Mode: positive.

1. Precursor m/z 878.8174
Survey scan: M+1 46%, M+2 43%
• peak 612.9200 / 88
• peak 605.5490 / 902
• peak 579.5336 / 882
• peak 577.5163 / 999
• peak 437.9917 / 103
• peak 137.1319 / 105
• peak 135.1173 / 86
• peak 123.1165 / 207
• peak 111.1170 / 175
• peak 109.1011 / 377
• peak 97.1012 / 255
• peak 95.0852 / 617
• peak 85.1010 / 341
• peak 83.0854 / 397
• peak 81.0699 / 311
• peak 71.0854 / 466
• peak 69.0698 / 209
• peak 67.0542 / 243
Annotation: triacylglycerol; TG 52:1; C55H104O6; [M+NH4]+. RT = 24.9 min.
Fragment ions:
67.0542 C5H7+
69.0698 C5H9+
71.0854 C5H11+
81.0699 C6H9+
83.0854 C6H11+
85.1010 C6H13+
95.0852 C7H11+
97.1012 C7H13+
109.1011 C8H13+
111.1170 C8H15+
123.1165 C9H15+
135.1173 C10H15+
137.1319 C10H17+
577.5163 C37H69O4+
579.5336 C37H71O4+
605.5490 C39H73O4+

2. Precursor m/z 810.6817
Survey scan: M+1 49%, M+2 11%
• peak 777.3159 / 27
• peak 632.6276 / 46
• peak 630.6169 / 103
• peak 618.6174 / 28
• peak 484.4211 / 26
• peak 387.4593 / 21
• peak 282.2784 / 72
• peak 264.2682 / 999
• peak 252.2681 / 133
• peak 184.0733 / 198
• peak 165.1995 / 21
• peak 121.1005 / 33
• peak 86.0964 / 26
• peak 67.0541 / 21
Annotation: Fragments are those of a hexosylceramide. Mass fits HexCer 18:1;O2/24:1, C48H91NO8, as [M+H]+. RT = 20.5 min.
Fragment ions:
252.2681 C17H34N+
264.2682 C18H34N+
282.2784 C18H36NO+
630.6169 C42H80NO2+

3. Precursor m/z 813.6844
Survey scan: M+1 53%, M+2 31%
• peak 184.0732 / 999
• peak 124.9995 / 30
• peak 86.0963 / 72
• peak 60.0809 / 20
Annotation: Lipid: SM 42:2;O2 (C47H93N2O6P, [M+H]+). RT = 20.0 min.
Fragment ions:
86.0963 C5H12N+
184.0732 C5H15NO4P+

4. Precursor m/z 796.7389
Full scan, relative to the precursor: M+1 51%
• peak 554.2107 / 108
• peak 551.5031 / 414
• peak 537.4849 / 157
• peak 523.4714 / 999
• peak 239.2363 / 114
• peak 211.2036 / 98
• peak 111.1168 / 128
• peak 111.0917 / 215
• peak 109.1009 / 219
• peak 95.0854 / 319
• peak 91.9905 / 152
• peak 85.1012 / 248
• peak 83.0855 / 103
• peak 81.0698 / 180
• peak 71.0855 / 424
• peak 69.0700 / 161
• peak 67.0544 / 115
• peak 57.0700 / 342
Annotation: Lipid: TG 46:0 (C49H94O6, [M+NH4]+). RT = 23.6 min.
Fragment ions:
57.0700 C4H9+
67.0544 C5H7+
69.0700 C5H9+
71.0855 C5H11+
81.0698 C6H9+
83.0855 C6H11+
85.1012 C6H13+
95.0854 C7H11+
109.1009 C8H13+
111.1168 C8H15+
239.2363 C16H31O+
523.4714 C33H63O4+
537.4849 C34H65O4+
551.5031 C35H67O4+

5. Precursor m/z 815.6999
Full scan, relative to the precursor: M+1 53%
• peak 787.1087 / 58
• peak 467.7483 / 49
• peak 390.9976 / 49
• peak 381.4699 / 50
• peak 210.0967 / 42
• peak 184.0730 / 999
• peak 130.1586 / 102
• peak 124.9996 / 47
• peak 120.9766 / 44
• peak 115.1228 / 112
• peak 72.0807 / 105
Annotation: [M+H]+ of SM 42:1;O2, C47H95N2O6P (rule-based lipid annotation). RT = 23.4 min.
Fragment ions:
72.0807 C4H10N+
115.1228 C6H15N2+
124.9996 C2H6O4P+
130.1586 C8H20N+
184.0730 C5H15NO4P+

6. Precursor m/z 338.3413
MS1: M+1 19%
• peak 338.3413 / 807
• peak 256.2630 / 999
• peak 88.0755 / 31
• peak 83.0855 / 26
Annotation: Composition C22H44NO+; not identified further. RT = 23.9 min.
Fragment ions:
256.2630 C16H34NO+ (loss of C6H10)
338.3413 C22H44NO+ (precursor)

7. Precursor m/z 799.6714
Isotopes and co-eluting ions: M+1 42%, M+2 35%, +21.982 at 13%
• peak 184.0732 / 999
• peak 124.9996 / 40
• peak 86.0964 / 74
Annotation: Level 3: SM 41:2;O2 | C46H91N2O6P | [M+H]+. RT = 19.6 min.
Fragment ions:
86.0964 C5H12N+
184.0732 C5H15NO4P+

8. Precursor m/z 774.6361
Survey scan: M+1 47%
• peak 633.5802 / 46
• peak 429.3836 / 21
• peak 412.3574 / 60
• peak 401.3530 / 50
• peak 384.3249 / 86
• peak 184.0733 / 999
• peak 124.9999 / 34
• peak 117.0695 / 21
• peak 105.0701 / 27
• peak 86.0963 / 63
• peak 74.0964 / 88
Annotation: Lipid: PC O-36:1 (C44H88NO7P, [M+H]+). RT = 20.0 min.
Fragment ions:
74.0964 C4H12N+
86.0963 C5H12N+
184.0733 C5H15NO4P+
384.3249 C26H42NO+
412.3574 C28H46NO+
633.5802 C41H77O4+

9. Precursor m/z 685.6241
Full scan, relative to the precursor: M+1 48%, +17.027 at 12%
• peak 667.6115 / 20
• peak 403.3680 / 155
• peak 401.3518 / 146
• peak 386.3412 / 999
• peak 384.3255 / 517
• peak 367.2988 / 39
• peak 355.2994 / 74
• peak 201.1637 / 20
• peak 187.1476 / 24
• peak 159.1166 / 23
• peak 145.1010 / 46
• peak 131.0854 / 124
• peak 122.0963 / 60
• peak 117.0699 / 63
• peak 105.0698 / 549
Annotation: Ion formula probably C44H81N2O3+. RT = 19.5 min.
Fragment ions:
105.0698 C8H9+
117.0699 C9H9+
122.0963 C8H12N+
131.0854 C10H11+
145.1010 C11H13+
355.2994 C25H39O+
384.3255 C26H42NO+
386.3412 C26H44NO+
401.3518 C26H45N2O+
403.3680 C26H47N2O+
Candidates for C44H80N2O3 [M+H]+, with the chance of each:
CCCCCCCCCCCCCCCCCC(=O)NCc1cccc(CNC(=O)CCCCCCCCCCC(O)CCCCCC)c1 0.15
CCCCCCCCCCCCCCCCCC(=O)NCc1ccc(CNC(=O)CCCCCCCCCCC(O)CCCCCC)cc1 (in silico) 0.04
none of these 0.81

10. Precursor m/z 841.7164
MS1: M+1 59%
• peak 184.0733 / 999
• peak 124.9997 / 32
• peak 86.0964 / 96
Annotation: Fragments are those of a sphingomyelin. Mass fits SM 44:2;O2, C49H97N2O6P, as [M+H]+. Only the total of carbons and double bonds is known. RT = 20.8 min.
Fragment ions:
86.0964 C5H12N+
184.0733 C5H15NO4P+

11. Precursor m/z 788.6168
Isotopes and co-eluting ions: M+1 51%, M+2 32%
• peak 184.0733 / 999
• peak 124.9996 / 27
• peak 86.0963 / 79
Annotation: Lipid PC 36:1 (C44H86NO8P, [M+H]+); chains and positions are not fixed. RT = 19.3 min.
Fragment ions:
86.0963 C5H12N+
184.0733 C5H15NO4P+

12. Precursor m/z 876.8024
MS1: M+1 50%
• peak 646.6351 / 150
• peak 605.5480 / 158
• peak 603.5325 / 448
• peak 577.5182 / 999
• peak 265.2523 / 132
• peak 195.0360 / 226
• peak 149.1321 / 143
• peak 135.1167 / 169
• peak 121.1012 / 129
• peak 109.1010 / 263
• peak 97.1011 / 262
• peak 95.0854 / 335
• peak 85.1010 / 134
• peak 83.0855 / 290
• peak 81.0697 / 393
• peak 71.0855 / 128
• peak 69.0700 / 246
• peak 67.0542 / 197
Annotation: triacylglycerol; TG 52:2; C55H102O6; [M+NH4]+. RT = 24.2 min.
Fragment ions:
67.0542 C5H7+
69.0700 C5H9+
71.0855 C5H11+
81.0697 C6H9+
83.0855 C6H11+
85.1010 C6H13+
95.0854 C7H11+
97.1011 C7H13+
109.1010 C8H13+
121.1012 C9H13+
135.1167 C10H15+
149.1321 C11H17+
265.2523 C18H33O+
577.5182 C37H69O4+
603.5325 C39H71O4+
605.5480 C39H73O4+

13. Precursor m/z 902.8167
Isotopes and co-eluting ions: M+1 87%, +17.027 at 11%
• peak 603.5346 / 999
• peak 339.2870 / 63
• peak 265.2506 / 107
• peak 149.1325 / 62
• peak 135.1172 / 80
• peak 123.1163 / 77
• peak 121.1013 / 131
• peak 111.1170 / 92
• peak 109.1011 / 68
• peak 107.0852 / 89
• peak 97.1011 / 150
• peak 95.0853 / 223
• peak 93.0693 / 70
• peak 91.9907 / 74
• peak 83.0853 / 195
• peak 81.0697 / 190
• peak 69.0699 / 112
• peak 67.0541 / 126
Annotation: triacylglycerol; TG 54:3; C57H104O6; [M+NH4]+. Sum composition; the individual chains are not resolved. RT = 24.0 min.
Fragment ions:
67.0541 C5H7+
69.0699 C5H9+
81.0697 C6H9+
83.0853 C6H11+
93.0693 C7H9+
95.0853 C7H11+
97.1011 C7H13+
107.0852 C8H11+
109.1011 C8H13+
111.1170 C8H15+
121.1013 C9H13+
123.1163 C9H15+
135.1172 C10H15+
149.1325 C11H17+
603.5346 C39H71O4+

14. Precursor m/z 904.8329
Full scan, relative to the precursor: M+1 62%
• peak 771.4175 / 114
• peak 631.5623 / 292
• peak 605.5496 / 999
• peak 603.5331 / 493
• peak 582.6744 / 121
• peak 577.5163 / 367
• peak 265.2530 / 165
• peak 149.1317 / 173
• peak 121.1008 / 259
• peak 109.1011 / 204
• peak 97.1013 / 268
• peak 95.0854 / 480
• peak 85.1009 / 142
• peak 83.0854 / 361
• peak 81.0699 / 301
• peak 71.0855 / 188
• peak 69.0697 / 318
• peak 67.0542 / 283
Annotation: Level 3: TG 54:2 | C57H106O6 | [M+NH4]+. Sum composition; the individual chains are not resolved. RT = 24.8 min.
Fragment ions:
67.0542 C5H7+
69.0697 C5H9+
71.0855 C5H11+
81.0699 C6H9+
83.0854 C6H11+
85.1009 C6H13+
95.0854 C7H11+
97.1013 C7H13+
109.1011 C8H13+
121.1008 C9H13+
149.1317 C11H17+
265.2530 C18H33O+
577.5163 C37H69O4+
603.5331 C39H71O4+
605.5496 C39H73O4+
631.5623 C41H75O4+

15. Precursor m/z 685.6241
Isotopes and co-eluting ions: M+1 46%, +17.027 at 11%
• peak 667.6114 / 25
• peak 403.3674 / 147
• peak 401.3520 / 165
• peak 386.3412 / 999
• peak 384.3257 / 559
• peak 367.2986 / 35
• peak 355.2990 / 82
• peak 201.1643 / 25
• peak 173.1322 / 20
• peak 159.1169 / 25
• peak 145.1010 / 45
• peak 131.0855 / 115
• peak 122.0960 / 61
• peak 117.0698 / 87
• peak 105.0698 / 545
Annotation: Ion formula probably C44H81N2O3+. RT = 20.0 min.
Fragment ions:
105.0698 C8H9+
117.0698 C9H9+
122.0960 C8H12N+
131.0855 C10H11+
145.1010 C11H13+
355.2990 C25H39O+
384.3257 C26H42NO+
386.3412 C26H44NO+
401.3520 C26H45N2O+
403.3674 C26H47N2O+
Candidates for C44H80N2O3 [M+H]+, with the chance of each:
CCCCCCCCCCCCCCCCCC(=O)NCc1cccc(CNC(=O)CCCCCCCCCCC(O)CCCCCC)c1 0.15
CCCCCCCCCCCCCCCCCC(=O)NCc1ccc(CNC(=O)CCCCCCCCCCC(O)CCCCCC)cc1 (in silico) 0.04
none of these 0.81

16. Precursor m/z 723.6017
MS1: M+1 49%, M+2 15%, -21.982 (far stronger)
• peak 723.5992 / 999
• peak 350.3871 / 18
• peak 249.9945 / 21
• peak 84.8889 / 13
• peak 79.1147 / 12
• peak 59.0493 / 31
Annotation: Unknown. RT = 24.3 min

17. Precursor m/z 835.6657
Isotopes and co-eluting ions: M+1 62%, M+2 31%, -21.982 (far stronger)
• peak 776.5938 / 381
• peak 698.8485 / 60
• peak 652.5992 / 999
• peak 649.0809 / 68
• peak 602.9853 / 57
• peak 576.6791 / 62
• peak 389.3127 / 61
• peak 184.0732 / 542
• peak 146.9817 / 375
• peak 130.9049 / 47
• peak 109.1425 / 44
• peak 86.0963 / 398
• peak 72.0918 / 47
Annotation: Lipid SM 42:2;O2 (C47H93N2O6P, [M+Na]+); chains and positions are not fixed. RT = 19.9 min.
Fragment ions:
86.0963 C5H12N+
146.9817 C2H5NaO4P+
389.3127 C22H42N2NaO2+
776.5938 C44H84NNaO6P+ (loss of C3H9N)

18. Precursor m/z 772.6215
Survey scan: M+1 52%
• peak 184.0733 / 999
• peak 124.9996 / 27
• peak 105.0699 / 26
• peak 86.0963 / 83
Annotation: Level 3: PC O-36:2 | C44H86NO7P | [M+H]+. Sum composition; the individual chains are not resolved. RT = 19.8 min.
Fragment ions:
86.0963 C5H12N+
184.0733 C5H15NO4P+

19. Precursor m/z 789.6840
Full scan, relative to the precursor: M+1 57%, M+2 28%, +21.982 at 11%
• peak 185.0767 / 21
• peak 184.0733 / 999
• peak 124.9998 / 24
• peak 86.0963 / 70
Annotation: [M+H]+ of SM 40:0;O2, C45H93N2O6P (rule-based lipid annotation). RT = 20.4 min.
Fragment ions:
86.0963 C5H12N+
184.0733 C5H15NO4P+

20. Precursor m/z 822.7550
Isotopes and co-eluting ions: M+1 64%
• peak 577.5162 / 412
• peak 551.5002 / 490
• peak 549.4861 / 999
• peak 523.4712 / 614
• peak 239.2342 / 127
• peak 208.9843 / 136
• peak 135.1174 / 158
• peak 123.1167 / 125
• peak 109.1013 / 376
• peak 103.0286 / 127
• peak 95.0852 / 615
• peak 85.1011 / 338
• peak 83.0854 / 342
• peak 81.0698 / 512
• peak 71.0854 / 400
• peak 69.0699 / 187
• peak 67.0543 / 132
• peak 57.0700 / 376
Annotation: Level 3: TG 48:1 | C51H96O6 | [M+NH4]+. RT = 23.5 min.
Fragment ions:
57.0700 C4H9+
67.0543 C5H7+
69.0699 C5H9+
71.0854 C5H11+
81.0698 C6H9+
83.0854 C6H11+
85.1011 C6H13+
95.0852 C7H11+
109.1013 C8H13+
123.1167 C9H15+
135.1174 C10H15+
523.4712 C33H63O4+
549.4861 C35H65O4+
551.5002 C35H67O4+
577.5162 C37H69O4+

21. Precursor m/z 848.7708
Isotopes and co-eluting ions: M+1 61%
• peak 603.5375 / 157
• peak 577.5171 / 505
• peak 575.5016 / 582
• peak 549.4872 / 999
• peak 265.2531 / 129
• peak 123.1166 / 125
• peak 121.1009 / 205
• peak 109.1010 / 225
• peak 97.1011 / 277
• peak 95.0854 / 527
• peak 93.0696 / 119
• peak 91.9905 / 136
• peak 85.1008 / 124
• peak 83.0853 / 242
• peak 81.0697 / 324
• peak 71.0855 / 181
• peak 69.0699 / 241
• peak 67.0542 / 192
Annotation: Lipid: TG 50:2 (C53H98O6, [M+NH4]+). Sum composition; the individual chains are not resolved. RT = 23.5 min.
Fragment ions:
67.0542 C5H7+
69.0699 C5H9+
71.0855 C5H11+
81.0697 C6H9+
83.0853 C6H11+
85.1008 C6H13+
93.0696 C7H9+
95.0854 C7H11+
97.1011 C7H13+
109.1010 C8H13+
121.1009 C9H13+
123.1166 C9H15+
265.2531 C18H33O+
549.4872 C35H65O4+
575.5016 C37H67O4+
577.5171 C37H69O4+
603.5375 C39H71O4+

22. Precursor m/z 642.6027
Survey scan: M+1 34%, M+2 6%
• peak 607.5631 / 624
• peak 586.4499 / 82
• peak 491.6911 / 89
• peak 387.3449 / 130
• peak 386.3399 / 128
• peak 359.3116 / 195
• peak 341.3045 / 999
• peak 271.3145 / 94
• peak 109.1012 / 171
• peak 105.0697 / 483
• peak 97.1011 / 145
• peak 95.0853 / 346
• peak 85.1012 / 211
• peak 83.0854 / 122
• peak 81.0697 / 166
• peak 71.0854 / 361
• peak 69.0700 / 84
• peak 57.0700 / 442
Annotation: Lipid: DG 18:0_18:0 (C39H76O5, [M+NH4]+). RT = 21.1 min.
Fragment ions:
57.0700 C4H9+
69.0700 C5H9+
71.0854 C5H11+
81.0697 C6H9+
83.0854 C6H11+
85.1012 C6H13+
95.0853 C7H11+
97.1011 C7H13+
105.0697 C8H9+
109.1012 C8H13+
341.3045 C21H41O3+
387.3449 C23H47O4+
607.5631 C39H75O4+ (loss of H2O + NH3)

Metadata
Sample origin: Homo sapiens
Mass spectrometer: Thermo Q Exactive Orbitrap
Preparation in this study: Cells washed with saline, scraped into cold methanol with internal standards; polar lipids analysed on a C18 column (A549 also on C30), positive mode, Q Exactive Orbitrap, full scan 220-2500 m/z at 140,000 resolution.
Run details: material: lung cancer cells; genotype: wild type; time: 24 hours; strain: A549; method: reversed phase C30, positive mode
Dataset: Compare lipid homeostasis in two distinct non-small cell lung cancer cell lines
